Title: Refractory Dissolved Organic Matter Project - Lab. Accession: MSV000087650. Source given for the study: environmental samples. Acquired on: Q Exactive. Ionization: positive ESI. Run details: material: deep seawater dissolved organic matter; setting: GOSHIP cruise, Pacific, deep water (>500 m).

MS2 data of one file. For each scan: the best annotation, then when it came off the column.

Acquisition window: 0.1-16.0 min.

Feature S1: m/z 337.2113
strong (>30%): 192.1014 [C11H14NO2+] 337.2102 [C18H29N2O4+ (precursor)]
medium (5-30%): 129.0906 [C7H13O2+] 191.1176 [C11H15N2O+] 193.1047 242.1745 [C13H24NO3+]
weak (<5%): 114.0909 [C6H12NO+] 146.1172 [C7H16NO2+]
Call: C18H29N2O4+; most likely C18H28N2O4 as [M+H]+. No structure assigned. Estimated probability 0.92. RT 5.1 min.

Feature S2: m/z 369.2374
strong (>30%): 114.0909 [C6H12NO+] 224.1275 [C12H18NO3+] 369.2373 [C19H33N2O5+ (precursor)]
medium (5-30%): 115.0941 129.0905 [C7H13O2+] 146.1171 [C7H16NO2+] 206.1170 [C12H16NO2+] 223.1435 [C12H19N2O2+] 225.1308 241.1903 [C13H25N2O2+] 242.1744 [C13H24NO3+] 259.2010 [C13H27N2O3+] 285.1801 [C14H25N2O4+] 286.1834 337.2112 [C18H29N2O4+] 351.2268 [C19H31N2O4+] 352.2302
weak (<5%): 243.1776
Call: C19H33N2O5+; most likely C19H32N2O5 as [M+H]+. No structure assigned. Estimated probability 0.84. RT 5.2 min.

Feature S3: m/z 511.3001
strong (>30%): 114.0908 [C6H12NO+] 129.0905 [C7H13O2+] 338.1949 [C18H28NO5+] 366.1896 [C19H28NO6+]
medium (5-30%): 146.1170 [C7H16NO2+] 193.0852 [C11H13O3+] 203.0695 [C12H11O3+] 221.0801 [C12H13O4+] 238.1064 [C12H16NO4+] 239.0901 [C12H15O5+] 242.1742 [C13H24NO3+] 316.1532 334.1633 [C18H24NO5+] 348.1794 [C19H26NO5+] 465.2937 [C25H41N2O6+] 483.3055 [C25H43N2O7+] 511.2946 [C26H43N2O8+ (precursor)]
weak (<5%): 175.0745 [C11H11O2+]
Call: Tentative composition C26H43N2O8+. Estimated probability 0.83. RT 6.4 min.

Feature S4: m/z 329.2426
strong (>30%): 114.0909 [C6H12NO+] 170.1535 [C10H20NO+] 245.1853 [C12H25N2O3+]
medium (5-30%): 100.0752 [C5H10NO+] 115.0748 [C6H11O2+] 115.0941 132.1015 [C6H14NO2+] 227.1749 [C12H23N2O2+] 228.1588 [C12H22NO3+] 329.2426 [C17H33N2O4+ (precursor)]
weak (<5%): 246.1888
Call: C17H33N2O4+; most likely C17H32N2O4 as [M+H]+. No structure assigned. Estimated probability 0.94. RT 5.6 min.
Candidates for C17H32N2O4 [M+H]+, with the chance of each: CCCCC(=O)NCCCCCC(=O)NCCCCCC(=O)O (in silico), p=0.10 | CC(C)CC(=O)NCCCCCC(=O)NCCCCCC(=O)O (in silico), p=0.05 | other, p=0.85

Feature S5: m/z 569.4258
strong (>30%): 114.0910 [C6H12NO+] 228.1590 [C12H22NO3+] 242.1746 [C13H24NO3+] 341.2424 [C18H33N2O4+] 355.2567 [C19H35N2O4+] 372.2849 [C19H38N3O4+] 468.3425
medium (5-30%): 115.0943 243.1780 259.2011 [C13H27N2O3+] 342.2458 354.2744 [C19H36N3O3+] 356.2611 373.2881 467.3582 [C25H47N4O4+] 469.3452 485.3689 [C25H49N4O5+] 569.4257 [C30H57N4O6+ (precursor)]
Call: C30H57N4O6+; most likely C30H56N4O6 as [M+H]+. No structure assigned. Estimated probability 0.96. RT 6.2 min.
Candidates for C30H56N4O6 [M+H]+, with the chance of each: CCCCC(=O)NCCCCCC(=O)NCCCCCC(=O)NCCCCCC(=O)NCCCCCC(=O)OC (in silico), p=0.14 | other, p=0.86

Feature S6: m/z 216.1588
strong (>30%): 100.0752 [C5H10NO+] 132.1015 [C6H14NO2+]
medium (5-30%): 115.0749 [C6H11O2+] 184.1326 [C10H18NO2+] 216.1590 [C11H22NO3+ (precursor)]
weak (<5%): 156.1379 [C9H18NO+]
Call: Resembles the [M+H]+ spectrum of Val-C5:0 (CCCCC(=O)NC(C(=O)O)C(C)C, m/z 202.1438); the precursor differs by +CH2. So [M+H]+ of C11H21NO3. Likely change: one more CH2 (methylated form or homolog). RT 5.3 min.

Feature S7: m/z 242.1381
strong (>30%): 96.0802 [C6H10N+] 210.1117 [C11H16NO3+]
medium (5-30%): 114.0908 [C6H12NO+] 146.1170 [C7H16NO2+]
weak (<5%): 115.0385 [C5H7O3+] 129.0905 [C7H13O2+]
Call: Composition C12H20NO4+; not identified further. Estimated probability 0.98. RT 5.1 min.

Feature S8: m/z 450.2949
strong (>30%): 192.1012 [C11H14NO2+] 450.2944 [C24H40N3O5+ (precursor)]
medium (5-30%): 129.0903 [C7H13O2+] 191.1172 [C11H15N2O+] 228.1586 [C12H22NO3+] 242.1743 [C13H24NO3+] 259.2005 [C13H27N2O3+] 304.2007 [C17H26N3O2+] 305.1848 [C17H25N2O3+] 355.2580 [C19H35N2O4+]
weak (<5%): 114.0907 [C6H12NO+]
Call: C24H40N3O5+; most likely C24H39N3O5 as [M+H]+. No structure assigned. Estimated probability 0.97. RT 5.3 min.

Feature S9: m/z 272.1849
strong (>30%): 114.0909 [C6H12NO+] 127.0749 [C7H11O2+] 146.1171 [C7H16NO2+] 240.1587 [C13H22NO3+] 272.1847 [C14H26NO4+ (precursor)]
medium (5-30%): 67.0538 [C5H7+] 95.0487 [C6H7O+] 113.0592 [C6H9O2+] 129.0905 [C7H13O2+] 208.1326 [C12H18NO2+] 212.1639 [C12H22NO2+]
weak (<5%): 96.0803 [C6H10N+] 128.0783 147.1205 209.1362 214.1433 [C11H20NO3+] 241.1624 254.1743 [C14H24NO3+]
Call: C14H26NO4+; most likely C14H25NO4 as [M+H]+. No structure assigned. Estimated probability 0.87. RT 5.5 min.

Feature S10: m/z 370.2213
strong (>30%): 114.0908 [C6H12NO+] 146.1171 [C7H16NO2+] 193.0853 [C11H13O3+]
medium (5-30%): 147.0800 [C10H11O+] 165.0905 [C10H13O2+] 175.0749 [C11H11O2+] 207.1009 [C12H15O3+] 306.1694 [C17H24NO4+] 338.1952 [C18H28NO5+]
weak (<5%): 119.0851 [C9H11+] 179.1061 [C11H15O2+]
Call: C19H32NO6+; most likely C19H31NO6 as [M+H]+. No structure assigned. Estimated probability 0.95. RT 6.5 min.

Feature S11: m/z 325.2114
strong (>30%): 180.1014 [C10H14NO2+]
medium (5-30%): 114.0909 [C6H12NO+] 129.0906 [C7H13O2+] 146.1172 [C7H16NO2+] 152.1066 [C9H14NO+] 162.0910 [C10H12NO+] 179.1176 [C10H15N2O+] 181.1049 325.2116 [C17H29N2O4+ (precursor)]
Call: Composition C17H29N2O4+; not identified further. Estimated probability 0.97. RT 5.2 min.

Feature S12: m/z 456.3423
strong (>30%): 114.0910 [C6H12NO+] 242.1747 [C13H24NO3+] 259.2012 [C13H27N2O3+] 355.2565 [C19H35N2O4+]
medium (5-30%): 115.0942 129.0907 [C7H13O2+] 146.1173 [C7H16NO2+] 197.1645 [C11H21N2O+] 228.1592 [C12H22NO3+] 241.1907 [C13H25N2O2+] 243.1780 260.2045 341.2425 [C18H33N2O4+] 354.2746 [C19H36N3O3+] 356.2615 372.2851 [C19H38N3O4+] 373.2883 456.3424 [C24H46N3O5+ (precursor)]
Call: C24H46N3O5+; most likely C24H45N3O5 as [M+H]+. No structure assigned. Class: Fatty Acyls. Estimated probability 0.96. RT 6.1 min.

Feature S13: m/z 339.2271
strong (>30%): 152.1065 [C9H14NO+] 194.1169 [C11H16NO2+]
medium (5-30%): 114.0908 [C6H12NO+] 129.0905 [C7H13O2+] 146.1171 [C7H16NO2+] 176.1064 [C11H14NO+] 193.1330 [C11H17N2O+] 195.1203 339.2268 [C18H31N2O4+ (precursor)]
Call: Composition C18H31N2O4+; not identified further. Estimated probability 0.99. RT 5.6 min.

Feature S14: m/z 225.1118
strong (>30%): 137.0959 [C9H13O+] 179.1064 [C11H15O2+] 225.1112 [C12H17O4+ (precursor)]
medium (5-30%): 99.0437 [C5H7O2+] 109.0645 [C7H9O+] 151.0751 [C9H11O2+] 165.0908 [C10H13O2+] 183.1014 [C10H15O3+] 197.1170 [C11H17O3+] 207.1015 [C12H15O3+]
weak (<5%): 95.0852 [C7H11+] 135.0439 [C8H7O2+] 153.0544 [C8H9O3+]
Call: C12H17O4+; most likely C12H16O4 as [M+H]+. No structure assigned. Estimated probability 0.83. RT 5.9 min.

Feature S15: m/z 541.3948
strong (>30%): 114.0910 [C6H12NO+] 228.1591 [C12H22NO3+] 242.1746 [C13H24NO3+] 355.2570 [C19H35N2O4+] 372.2850 [C19H38N3O4+]
medium (5-30%): 115.0943 241.1906 [C13H25N2O2+] 243.1780 259.2011 [C13H27N2O3+] 282.2172 [C15H28N3O2+] 341.2426 [C18H33N2O4+] 354.2745 [C19H36N3O3+] 356.2612 373.2881 467.3583 [C25H47N4O4+] 468.3423 [C25H46N3O5+] 469.3449 541.3948 [C28H53N4O6+ (precursor)]
Call: C28H53N4O6+; most likely C28H52N4O6 as [M+H]+. No structure assigned. Class: Fatty Acyls. Estimated probability 0.99. RT 5.4 min.
Candidates for C28H52N4O6 [M+H]+, with the chance of each: CCC(=O)NCCCCCC(=O)NCCCCCC(=O)NCCCCCC(=O)NCCCCCC(=O)OC (in silico), p=0.10 | other, p=0.90

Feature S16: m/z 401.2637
strong (>30%): 114.0908 [C6H12NO+] 242.1744 [C13H24NO3+] 243.1777
medium (5-30%): 115.0941 129.0906 [C7H13O2+] 146.1171 [C7H16NO2+] 224.1274 [C12H18NO3+] 256.1535 [C13H22NO4+] 259.2007 [C13H27N2O3+] 369.2373 [C19H33N2O5+]
weak (<5%): 96.0803 [C6H10N+] 206.1169 [C12H16NO2+] 241.1904 [C13H25N2O2+] 257.1568 401.2647 [C20H37N2O6+ (precursor)]
Call: C20H37N2O6+; most likely C20H36N2O6 as [M+H]+. No structure assigned. Class: Fatty Acyls. Estimated probability 0.98. RT 5.8 min.
Candidates for C20H36N2O6 [M+H]+, with the chance of each: COC(=O)CCCCCNC(=O)CCCCCNC(=O)CCCCC(=O)OC (in silico), p=0.14 | other, p=0.86

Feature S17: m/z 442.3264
strong (>30%): 114.0910 [C6H12NO+] 228.1592 [C12H22NO3+] 341.2420 [C18H33N2O4+]
medium (5-30%): 115.0943 197.1646 [C11H21N2O+] 227.1752 [C12H23N2O2+] 229.1624 245.1856 [C12H25N2O3+] 246.1890 310.2485 [C17H32N3O2+] 311.2284 340.2590 [C18H34N3O3+] 342.2461 358.2695 [C18H36N3O4+] 359.2726 424.3164 [C23H42N3O4+] 442.3269 [C23H44N3O5+ (precursor)]
weak (<5%): 198.1482 [C11H20NO2+]
Call: C23H44N3O5+; most likely C23H43N3O5 as [M+H]+. No structure assigned. Estimated probability 0.82. RT 5.2 min.

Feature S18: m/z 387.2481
strong (>30%): 114.0909 [C6H12NO+] 242.1744 [C13H24NO3+]
medium (5-30%): 129.0542 [C6H9O3+] 146.1172 [C7H16NO2+] 243.1778 259.2009 [C13H27N2O3+] 355.2218 [C18H31N2O5+]
weak (<5%): 241.1906 [C13H25N2O2+]
Call: C19H35N2O6+; most likely C19H34N2O6 as [M+H]+. No structure assigned. Estimated probability 0.97. RT 5.3 min.
Candidates for C19H34N2O6 [M+H]+, with the chance of each: COC(=O)CCCCCNC(=O)CCCCCNC(=O)CCCCC(=O)O (in silico), p=0.16 | other, p=0.84

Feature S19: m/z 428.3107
strong (>30%): 114.0908 [C6H12NO+] 242.1743 [C13H24NO3+] 259.2008 [C13H27N2O3+]
medium (5-30%): 115.0941 129.0905 [C7H13O2+] 146.1171 [C7H16NO2+] 228.1588 [C12H22NO3+] 241.1904 [C13H25N2O2+] 243.1777 260.2040 282.2169 [C15H28N3O2+] 341.2422 [C18H33N2O4+] 342.2457 354.2740 [C19H36N3O3+] 355.2557 356.2611 372.2845 [C19H38N3O4+] 428.3111 [C22H42N3O5+ (precursor)]
Call: C22H42N3O5+; most likely C22H41N3O5 as [M+H]+. No structure assigned. Estimated probability 0.94. RT 5.1 min.
Candidates for C22H41N3O5 [M+H]+, with the chance of each: CCC(=O)NCCCCCC(=O)NCCCCCC(=O)NCCCCCC(=O)OC (in silico), p=0.17 | other, p=0.83

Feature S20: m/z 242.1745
strong (>30%): 242.1745 [C13H24NO3+ (precursor)]
medium (5-30%): 114.0909 [C6H12NO+] 129.0907 [C7H13O2+] 146.1172 [C7H16NO2+]
weak (<5%): 69.0695 [C5H9+] 115.0942
Call: Composition C13H24NO3+; not identified further. Estimated probability 0.99. RT 5.7 min.

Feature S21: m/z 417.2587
strong (>30%): 114.0909 [C6H12NO+] 240.1224 [C12H18NO4+]
medium (5-30%): 129.0906 [C7H13O2+] 146.1171 [C7H16NO2+] 242.1745 [C13H24NO3+] 254.1380 [C13H20NO4+] 258.1693 [C13H24NO4+] 259.2010 [C13H27N2O3+] 269.1854 [C14H25N2O3+] 385.2326 [C19H33N2O6+] 399.2486 [C20H35N2O6+]
weak (<5%): 353.2071 [C18H29N2O5+] 367.2206 [C19H31N2O5+]
Call: C20H37N2O7+; most likely C20H36N2O7 as [M+H]+. No structure assigned. Estimated probability 0.96. RT 5.2 min.

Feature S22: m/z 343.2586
strong (>30%): 114.0910 [C6H12NO+] 242.1747 [C13H24NO3+] 259.2012 [C13H27N2O3+]
medium (5-30%): 115.0942 129.0907 [C7H13O2+] 146.1173 [C7H16NO2+] 197.1645 [C11H21N2O+] 228.1592 [C12H22NO3+] 241.1908 [C13H25N2O2+] 243.1780 260.2045 343.2585 [C18H35N2O4+ (precursor)]
Call: C18H35N2O4+; most likely C18H34N2O4 as [M+H]+. No structure assigned. Estimated probability 0.99. RT 6.0 min.

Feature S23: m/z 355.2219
strong (>30%): 96.0803 [C6H10N+] 210.1120 [C11H16NO3+]
medium (5-30%): 114.0910 [C6H12NO+] 129.0907 [C7H13O2+] 146.1172 [C7H16NO2+] 209.1279 [C11H17N2O2+] 211.1154 242.1746 [C13H24NO3+] 355.2227 [C18H31N2O5+ (precursor)]
weak (<5%): 323.1962 [C17H27N2O4+]
Call: C18H31N2O5+; most likely C18H30N2O5 as [M+H]+. No structure assigned. Estimated probability 0.87. RT 5.3 min.

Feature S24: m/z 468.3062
strong (>30%): 114.0909 [C6H12NO+] 242.1744 [C13H24NO3+] 259.2009 [C13H27N2O3+]
medium (5-30%): 129.0905 [C7H13O2+] 146.1171 [C7H16NO2+] 210.1117 [C11H16NO3+] 228.1227 [C11H18NO4+] 228.1588 [C12H22NO3+] 241.1904 [C13H25N2O2+] 322.2118 [C17H28N3O3+] 468.3042 [C24H42N3O6+ (precursor)]
weak (<5%): 355.2580 [C19H35N2O4+]
Call: C24H42N3O6+; most likely C24H41N3O6 as [M+H]+. No structure assigned. Estimated probability 0.81. RT 5.8 min.
Candidates for C24H41N3O6 [M+H]+, with the chance of each: COC(=O)CCCCCNC(=O)CCCCCNC(=O)CCCCCN1C(=O)CC(C)C1=O (in silico), p=0.14 | other, p=0.86
